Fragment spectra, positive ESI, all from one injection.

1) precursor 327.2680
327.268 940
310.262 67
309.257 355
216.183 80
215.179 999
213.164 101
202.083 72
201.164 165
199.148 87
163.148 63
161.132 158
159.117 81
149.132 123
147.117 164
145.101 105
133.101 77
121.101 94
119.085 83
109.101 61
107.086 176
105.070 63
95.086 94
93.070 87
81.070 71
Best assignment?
Ion formula C23H35O+; adduct and structure open. Likely class: Steroids and steroid derivatives. Estimated probability 1.00. It comes off at 5.1 min.
Structure candidates for C23H34O [M+H]+, most likely first: C=C1C=CCC23CCC4C(CCC5CC(O)CCC54C)C2CCC13 7% | C#CC(C)C1CCC2C3CC=C4CC(O)CCC4(C)C3CCC12C 6% | CC1CC(O)CC2CCC3=C4CCC5CCCCC5C4=CCC3C12 3% | none of these 84%
Assigned peaks: 81.070: C6H9+ | 93.070: C7H9+ | 95.086: C7H11+ | 105.070: C8H9+ | 107.086: C8H11+ | 109.101: C8H13+ | 119.085: C9H11+ | 121.101: C9H13+ | 133.101: C10H13+ | 145.101: C11H13+ | 147.117: C11H15+ | 149.132: C11H17+ | 159.117: C12H15+ | 161.132: C12H17+ | 163.148: C12H19+ | 199.148: C15H19+ | 201.164: C15H21+ | 213.164: C16H21+ | 215.179: C16H23+ | 309.257: C23H33+ loss of H2O | 327.268: C23H35O+ precursor

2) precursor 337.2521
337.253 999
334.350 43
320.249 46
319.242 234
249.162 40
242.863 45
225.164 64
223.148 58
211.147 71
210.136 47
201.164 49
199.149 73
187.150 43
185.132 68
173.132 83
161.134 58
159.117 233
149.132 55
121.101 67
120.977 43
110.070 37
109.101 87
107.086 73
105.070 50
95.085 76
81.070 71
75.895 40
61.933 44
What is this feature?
Ion formula probably C24H33O+. Estimated probability 0.80. It comes off at 5.3 min.
Assigned peaks: 81.070: C6H9+ | 95.085: C7H11+ | 105.070: C8H9+ | 107.086: C8H11+ | 109.101: C8H13+ | 121.101: C9H13+ | 149.132: C11H17+ | 159.117: C12H15+ | 173.132: C13H17+ | 185.132: C14H17+ | 199.149: C15H19+ | 201.164: C15H21+ | 223.148: C17H19+ | 225.164: C17H21+ | 319.242: C24H31+ loss of H2O | 337.253: C24H33O+ precursor

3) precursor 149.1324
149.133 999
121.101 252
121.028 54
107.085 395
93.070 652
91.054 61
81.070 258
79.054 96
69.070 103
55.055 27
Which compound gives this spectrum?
Ion formula C11H17+; adduct and structure open. Estimated probability 1.00. It comes off at 5.3 min.
Assigned peaks: 55.055: C4H7+ loss of C7H10 | 69.070: C5H9+ loss of C6H8 | 79.054: C6H7+ loss of C5H10 | 81.070: C6H9+ loss of C5H8 | 91.054: C7H7+ loss of C4H10 | 93.070: C7H9+ loss of C4H8 | 107.085: C8H11+ loss of C3H6 | 121.101: C9H13+ loss of C2H4 | 149.133: C11H17+ precursor

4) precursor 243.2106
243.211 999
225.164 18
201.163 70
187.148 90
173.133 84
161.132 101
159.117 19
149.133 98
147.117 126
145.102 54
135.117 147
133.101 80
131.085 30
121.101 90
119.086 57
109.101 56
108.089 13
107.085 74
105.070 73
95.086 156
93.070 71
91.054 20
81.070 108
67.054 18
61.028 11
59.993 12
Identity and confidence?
Ion formula C18H27+; adduct and structure open. Estimated probability 1.00. It comes off at 5.3 min.
Assigned peaks: 67.054: C5H7+ | 81.070: C6H9+ | 91.054: C7H7+ | 93.070: C7H9+ | 95.086: C7H11+ | 105.070: C8H9+ | 107.085: C8H11+ | 109.101: C8H13+ | 119.086: C9H11+ | 121.101: C9H13+ | 131.085: C10H11+ | 133.101: C10H13+ | 135.117: C10H15+ | 145.102: C11H13+ loss of C7H14 | 147.117: C11H15+ loss of C7H12 | 149.133: C11H17+ loss of C7H10 | 159.117: C12H15+ loss of C6H12 | 161.132: C12H17+ loss of C6H10 | 173.133: C13H17+ loss of C5H10 | 187.148: C14H19+ loss of C4H8 | 201.163: C15H21+ loss of C3H6 | 243.211: C18H27+ precursor

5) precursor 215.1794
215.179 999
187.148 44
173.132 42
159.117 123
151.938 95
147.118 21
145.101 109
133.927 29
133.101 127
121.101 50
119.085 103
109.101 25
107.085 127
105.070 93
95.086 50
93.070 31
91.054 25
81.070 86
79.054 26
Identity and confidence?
Ion formula C16H23+; adduct and structure open. Estimated probability 1.00. It comes off at 5.3 min.
Assigned peaks: 79.054: C6H7+ | 81.070: C6H9+ | 91.054: C7H7+ | 93.070: C7H9+ | 95.086: C7H11+ | 105.070: C8H9+ | 107.085: C8H11+ | 109.101: C8H13+ | 119.085: C9H11+ loss of C7H12 | 121.101: C9H13+ loss of C7H10 | 133.101: C10H13+ loss of C6H10 | 145.101: C11H13+ loss of C5H10 | 147.118: C11H15+ loss of C5H8 | 159.117: C12H15+ loss of C4H8 | 173.132: C13H17+ loss of C3H6 | 187.148: C14H19+ loss of C2H4 | 215.179: C16H23+ precursor

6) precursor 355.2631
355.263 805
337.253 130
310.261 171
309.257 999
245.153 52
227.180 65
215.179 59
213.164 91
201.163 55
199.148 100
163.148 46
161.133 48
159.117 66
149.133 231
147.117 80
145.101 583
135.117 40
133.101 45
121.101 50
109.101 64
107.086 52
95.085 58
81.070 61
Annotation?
Ion formula C24H35O2+; adduct and structure open. Estimated probability 1.00. It comes off at 5.4 min.
Assigned peaks: 81.070: C6H9+ | 95.085: C7H11+ | 107.086: C8H11+ | 109.101: C8H13+ | 121.101: C9H13+ | 133.101: C10H13+ | 135.117: C10H15+ | 145.101: C11H13+ | 147.117: C11H15+ | 149.133: C11H17+ | 159.117: C12H15+ | 161.133: C12H17+ | 163.148: C12H19+ | 199.148: C15H19+ | 201.163: C15H21+ | 213.164: C16H21+ | 215.179: C16H23+ | 227.180: C17H23+ | 245.153: C16H21O2+ | 309.257: C23H33+ loss of CH2O2 | 337.253: C24H33O+ loss of H2O | 355.263: C24H35O2+ precursor

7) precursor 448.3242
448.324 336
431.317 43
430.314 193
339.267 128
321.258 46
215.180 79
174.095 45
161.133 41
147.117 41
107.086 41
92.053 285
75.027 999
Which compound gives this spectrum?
Ion formula probably C27H46NO2S+. Estimated probability 0.58. It comes off at 5.5 min.
Structure candidates for C27H47NO3S [M+H-H2O]+, most likely first: CSCCNC(=O)CCC(C)C1CCC2C3C(O)CC4CC(O)CCC4(C)C3CCC12C 41% | CSCCNC(=O)CCC(C)C1CCC2C3CCC4CC(O)CCC4(C)C3CC(O)C12C 5% | none of these 54%
Assigned peaks: 75.027: C3H7S+ | 92.053: C3H10NS+ | 107.086: C8H11+ | 147.117: C11H15+ | 161.133: C12H17+ | 174.095: C8H16NOS+ | 215.180: C16H23+ | 321.258: C24H33+ | 339.267: C24H35O+ | 430.314: C27H44NOS+ loss of H2O | 448.324: C27H46NO2S+ precursor

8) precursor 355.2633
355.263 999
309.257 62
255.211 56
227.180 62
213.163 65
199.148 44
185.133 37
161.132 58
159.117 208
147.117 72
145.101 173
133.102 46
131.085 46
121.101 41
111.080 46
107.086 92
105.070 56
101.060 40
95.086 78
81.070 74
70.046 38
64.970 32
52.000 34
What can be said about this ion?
Ion formula C24H35O2+; adduct and structure open. Estimated probability 1.00. It comes off at 5.6 min.
Assigned peaks: 81.070: C6H9+ | 95.086: C7H11+ | 101.060: C5H9O2+ | 105.070: C8H9+ | 107.086: C8H11+ | 111.080: C7H11O+ | 121.101: C9H13+ | 131.085: C10H11+ | 133.102: C10H13+ | 145.101: C11H13+ | 147.117: C11H15+ | 159.117: C12H15+ | 161.132: C12H17+ | 185.133: C14H17+ | 199.148: C15H19+ | 213.163: C16H21+ | 227.180: C17H23+ | 255.211: C19H27+ | 309.257: C23H33+ loss of CH2O2 | 355.263: C24H35O2+ precursor

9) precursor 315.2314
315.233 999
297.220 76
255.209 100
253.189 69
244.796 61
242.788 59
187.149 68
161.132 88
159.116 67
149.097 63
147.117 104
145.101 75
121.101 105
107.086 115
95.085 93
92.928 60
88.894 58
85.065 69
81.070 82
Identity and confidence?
Ion formula C21H31O2+; adduct and structure open. Estimated probability 1.00. It comes off at 5.9 min.
Assigned peaks: 81.070: C6H9+ | 85.065: C5H9O+ | 95.085: C7H11+ | 107.086: C8H11+ | 121.101: C9H13+ | 145.101: C11H13+ | 147.117: C11H15+ | 159.116: C12H15+ | 161.132: C12H17+ | 187.149: C14H19+ | 315.233: C21H31O2+ precursor

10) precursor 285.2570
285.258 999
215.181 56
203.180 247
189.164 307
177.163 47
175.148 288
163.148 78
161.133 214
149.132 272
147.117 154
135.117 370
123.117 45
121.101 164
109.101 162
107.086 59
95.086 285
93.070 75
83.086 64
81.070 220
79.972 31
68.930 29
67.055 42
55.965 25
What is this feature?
Ion formula C21H33+; adduct and structure open. Likely class: Steroids and steroid derivatives. Estimated probability 1.00. It comes off at 6.0 min.
Structure candidates, most likely first: pregnanediol, CC(O)C1CCC2C3CCC4CC(O)CCC4(C)C3CCC12C as [M+H-2H2O]+ 46% | 5alpha-pregnene-3beta-ol, C=CC1CCC2C3CCC4CC(O)CCC4(C)C3CCC12C as [M+H-H2O]+ 4% | none of these 50%
Assigned peaks: 67.055: C5H7+ | 81.070: C6H9+ | 83.086: C6H11+ | 93.070: C7H9+ | 95.086: C7H11+ | 107.086: C8H11+ | 109.101: C8H13+ | 121.101: C9H13+ | 123.117: C9H15+ | 135.117: C10H15+ | 147.117: C11H15+ | 149.132: C11H17+ | 161.133: C12H17+ | 163.148: C12H19+ | 175.148: C13H19+ | 177.163: C13H21+ | 189.164: C14H21+ loss of C7H12 | 285.258: C21H33+ precursor

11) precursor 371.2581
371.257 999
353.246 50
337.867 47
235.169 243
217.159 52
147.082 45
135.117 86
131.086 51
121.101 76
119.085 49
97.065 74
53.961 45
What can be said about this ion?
Ion formula C24H35O3+; adduct and structure open. Estimated probability 0.99. It comes off at 6.2 min.
Assigned peaks: 97.065: C6H9O+ | 119.085: C9H11+ | 121.101: C9H13+ | 131.086: C10H11+ | 135.117: C10H15+ | 217.159: C15H21O+ | 235.169: C15H23O2+ | 371.257: C24H35O3+ precursor

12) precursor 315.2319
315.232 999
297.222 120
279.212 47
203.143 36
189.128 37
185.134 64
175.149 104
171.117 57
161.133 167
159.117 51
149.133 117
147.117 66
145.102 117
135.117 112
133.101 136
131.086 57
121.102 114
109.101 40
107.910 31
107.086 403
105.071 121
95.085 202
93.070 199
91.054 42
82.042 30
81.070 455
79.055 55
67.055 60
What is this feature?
Ion formula C21H31O2+; adduct and structure open. Estimated probability 1.00. It comes off at 6.5 min.
Assigned peaks: 67.055: C5H7+ | 79.055: C6H7+ | 81.070: C6H9+ | 91.054: C7H7+ | 93.070: C7H9+ | 95.085: C7H11+ | 105.071: C8H9+ | 107.086: C8H11+ | 109.101: C8H13+ | 121.102: C9H13+ | 131.086: C10H11+ | 133.101: C10H13+ | 135.117: C10H15+ | 145.102: C11H13+ | 147.117: C11H15+ | 149.133: C11H17+ | 159.117: C12H15+ | 161.133: C12H17+ | 171.117: C13H15+ | 175.149: C13H19+ | 189.128: C13H17O+ | 203.143: C14H19O+ | 297.222: C21H29O+ loss of H2O | 315.232: C21H31O2+ precursor

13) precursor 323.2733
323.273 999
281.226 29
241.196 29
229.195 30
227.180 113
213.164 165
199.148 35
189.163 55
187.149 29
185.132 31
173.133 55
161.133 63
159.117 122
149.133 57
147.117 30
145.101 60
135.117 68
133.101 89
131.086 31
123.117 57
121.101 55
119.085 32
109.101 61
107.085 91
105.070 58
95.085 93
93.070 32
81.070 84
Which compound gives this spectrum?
Ion formula C24H35+; adduct and structure open. Estimated probability 0.94. It comes off at 6.6 min.
Assigned peaks: 81.070: C6H9+ | 93.070: C7H9+ | 95.085: C7H11+ | 105.070: C8H9+ | 107.085: C8H11+ | 109.101: C8H13+ | 119.085: C9H11+ | 121.101: C9H13+ | 123.117: C9H15+ | 131.086: C10H11+ | 133.101: C10H13+ | 135.117: C10H15+ | 145.101: C11H13+ | 147.117: C11H15+ | 149.133: C11H17+ | 159.117: C12H15+ | 161.133: C12H17+ | 173.133: C13H17+ | 185.132: C14H17+ | 187.149: C14H19+ | 189.163: C14H21+ | 199.148: C15H19+ | 213.164: C16H21+ | 227.180: C17H23+ loss of C7H12 | 229.195: C17H25+ loss of C7H10 | 241.196: C18H25+ loss of C6H10 | 281.226: C21H29+ loss of C3H6 | 323.273: C24H35+ precursor

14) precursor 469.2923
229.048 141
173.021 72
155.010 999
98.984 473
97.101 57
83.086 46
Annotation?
[M+H]+ of LPG O-16:1, C22H45O8P. Estimated probability 0.91. It comes off at 6.6 min.
Assigned peaks: 83.086: C6H11+ | 97.101: C7H13+ | 98.984: H4O4P+ | 155.010: C3H8O5P+ | 173.021: C3H10O6P+ | 229.048: C6H14O7P+

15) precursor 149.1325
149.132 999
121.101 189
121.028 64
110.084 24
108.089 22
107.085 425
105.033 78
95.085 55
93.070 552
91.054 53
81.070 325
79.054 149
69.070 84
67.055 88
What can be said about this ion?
Ion formula C11H17+; adduct and structure open. Estimated probability 1.00. It comes off at 6.6 min.
Assigned peaks: 67.055: C5H7+ loss of C6H10 | 69.070: C5H9+ loss of C6H8 | 79.054: C6H7+ loss of C5H10 | 81.070: C6H9+ loss of C5H8 | 91.054: C7H7+ loss of C4H10 | 93.070: C7H9+ loss of C4H8 | 95.085: C7H11+ loss of C4H6 | 107.085: C8H11+ loss of C3H6 | 121.101: C9H13+ loss of C2H4 | 149.132: C11H17+ precursor

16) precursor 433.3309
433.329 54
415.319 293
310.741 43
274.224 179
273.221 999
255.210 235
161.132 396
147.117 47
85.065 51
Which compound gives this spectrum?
Ion formula C27H45O4+; adduct and structure open. Estimated probability 1.00. It comes off at 6.7 min.
Assigned peaks: 85.065: C5H9O+ | 147.117: C11H15+ | 161.132: C12H17+ | 255.210: C19H27+ | 273.221: C19H29O+ | 433.329: C27H45O4+ precursor

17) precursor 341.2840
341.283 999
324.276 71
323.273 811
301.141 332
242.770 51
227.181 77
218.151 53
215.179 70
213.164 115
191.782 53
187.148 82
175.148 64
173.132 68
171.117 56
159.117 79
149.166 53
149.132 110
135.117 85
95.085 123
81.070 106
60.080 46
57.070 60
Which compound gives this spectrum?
Ion formula C24H37O+; adduct and structure open. Estimated probability 0.99. It comes off at 6.8 min.
Structure candidates, most likely first: C#CCC(C)C1CCC2C3CC=C4CC(O)CCC4(C)C3CCC12C as [M+H]+ 6% | CC(CCCO)C1CCC2C3C(=O)CC4CC(O)CCC4(C)C3CCC12C as [M+H-2H2O]+ 6% | Lithocholic acid, CC(CCC(=O)O)C1CCC2C3CCC4CC(O)CCC4(C)C3CCC12C as [M+H-2H2O]+ 5% | none of these 83%
Assigned peaks: 57.070: C4H9+ | 81.070: C6H9+ | 95.085: C7H11+ | 135.117: C10H15+ | 149.132: C11H17+ | 159.117: C12H15+ | 171.117: C13H15+ | 173.132: C13H17+ | 175.148: C13H19+ | 187.148: C14H19+ | 213.164: C16H21+ | 215.179: C16H23+ | 323.273: C24H35+ loss of H2O | 341.283: C24H37O+ precursor

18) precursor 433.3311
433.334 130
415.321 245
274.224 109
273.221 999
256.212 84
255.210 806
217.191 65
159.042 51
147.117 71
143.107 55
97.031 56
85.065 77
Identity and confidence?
Ion formula C27H45O4+; adduct and structure open. Estimated probability 1.00. It comes off at 6.8 min.
Assigned peaks: 85.065: C5H9O+ | 143.107: C8H15O2+ | 147.117: C11H15+ | 255.210: C19H27+ | 273.221: C19H29O+ | 415.321: C27H43O3+ loss of H2O | 433.334: C27H45O4+ precursor

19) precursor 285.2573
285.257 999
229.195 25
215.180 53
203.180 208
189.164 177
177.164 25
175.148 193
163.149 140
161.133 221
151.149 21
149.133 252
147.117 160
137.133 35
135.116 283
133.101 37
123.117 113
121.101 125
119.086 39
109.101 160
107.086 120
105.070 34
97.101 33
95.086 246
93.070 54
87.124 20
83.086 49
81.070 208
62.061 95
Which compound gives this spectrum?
Ion formula C21H33+; adduct and structure open. Estimated probability 1.00. It comes off at 6.9 min.
Structure candidates, most likely first: pregnanediol, CC(O)C1CCC2C3CCC4CC(O)CCC4(C)C3CCC12C as [M+H-2H2O]+ 46% | 5alpha-pregnene-3beta-ol, C=CC1CCC2C3CCC4CC(O)CCC4(C)C3CCC12C as [M+H-H2O]+ 4% | none of these 50%
Assigned peaks: 81.070: C6H9+ | 83.086: C6H11+ | 93.070: C7H9+ | 95.086: C7H11+ | 97.101: C7H13+ | 105.070: C8H9+ | 107.086: C8H11+ | 109.101: C8H13+ | 119.086: C9H11+ | 121.101: C9H13+ | 123.117: C9H15+ | 133.101: C10H13+ | 135.116: C10H15+ | 137.133: C10H17+ | 147.117: C11H15+ | 149.133: C11H17+ | 151.149: C11H19+ | 161.133: C12H17+ | 163.149: C12H19+ | 175.148: C13H19+ | 177.164: C13H21+ | 189.164: C14H21+ loss of C7H12 | 203.180: C15H23+ loss of C6H10 | 215.180: C16H23+ loss of C5H10 | 229.195: C17H25+ loss of C4H8 | 285.257: C21H33+ precursor

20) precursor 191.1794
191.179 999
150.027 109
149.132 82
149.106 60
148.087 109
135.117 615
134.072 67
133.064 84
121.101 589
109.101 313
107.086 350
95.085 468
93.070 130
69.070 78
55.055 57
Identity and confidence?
Ion formula C14H23+; adduct and structure open. Estimated probability 1.00. It comes off at 7.1 min.
Assigned peaks: 55.055: C4H7+ | 69.070: C5H9+ | 93.070: C7H9+ loss of C7H14 | 95.085: C7H11+ loss of C7H12 | 107.086: C8H11+ loss of C6H12 | 109.101: C8H13+ loss of C6H10 | 121.101: C9H13+ loss of C5H10 | 135.117: C10H15+ loss of C4H8 | 149.132: C11H17+ loss of C3H6 | 191.179: C14H23+ precursor

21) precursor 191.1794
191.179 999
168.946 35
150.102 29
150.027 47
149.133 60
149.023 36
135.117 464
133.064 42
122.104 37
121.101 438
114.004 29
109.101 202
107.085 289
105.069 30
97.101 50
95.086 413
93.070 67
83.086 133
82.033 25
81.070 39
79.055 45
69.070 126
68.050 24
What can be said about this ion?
Ion formula C14H23+; adduct and structure open. Estimated probability 1.00. It comes off at 7.5 min.
Assigned peaks: 69.070: C5H9+ | 79.055: C6H7+ | 81.070: C6H9+ | 83.086: C6H11+ | 93.070: C7H9+ loss of C7H14 | 95.086: C7H11+ loss of C7H12 | 97.101: C7H13+ loss of C7H10 | 107.085: C8H11+ loss of C6H12 | 109.101: C8H13+ loss of C6H10 | 121.101: C9H13+ loss of C5H10 | 135.117: C10H15+ loss of C4H8 | 149.133: C11H17+ loss of C3H6 | 191.179: C14H23+ precursor

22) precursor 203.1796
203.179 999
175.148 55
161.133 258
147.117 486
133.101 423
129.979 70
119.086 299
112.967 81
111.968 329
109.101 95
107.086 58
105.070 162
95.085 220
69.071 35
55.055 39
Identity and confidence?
Ion formula C15H23+; adduct and structure open. Estimated probability 1.00. It comes off at 7.5 min.
Assigned peaks: 55.055: C4H7+ | 69.071: C5H9+ | 95.085: C7H11+ | 105.070: C8H9+ loss of C7H14 | 107.086: C8H11+ loss of C7H12 | 109.101: C8H13+ loss of C7H10 | 119.086: C9H11+ loss of C6H12 | 133.101: C10H13+ loss of C5H10 | 147.117: C11H15+ loss of C4H8 | 161.133: C12H17+ loss of C3H6 | 175.148: C13H19+ loss of C2H4 | 203.179: C15H23+ precursor

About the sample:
Organism: Rattus
Mass spectrometer: Q Exactive
Preparation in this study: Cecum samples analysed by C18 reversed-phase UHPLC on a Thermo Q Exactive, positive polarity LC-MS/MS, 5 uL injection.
Material: cecum
Method: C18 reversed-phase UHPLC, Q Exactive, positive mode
Dataset: SEED - Rat Cecum
Tags: SEED, CMI, rat, cecum
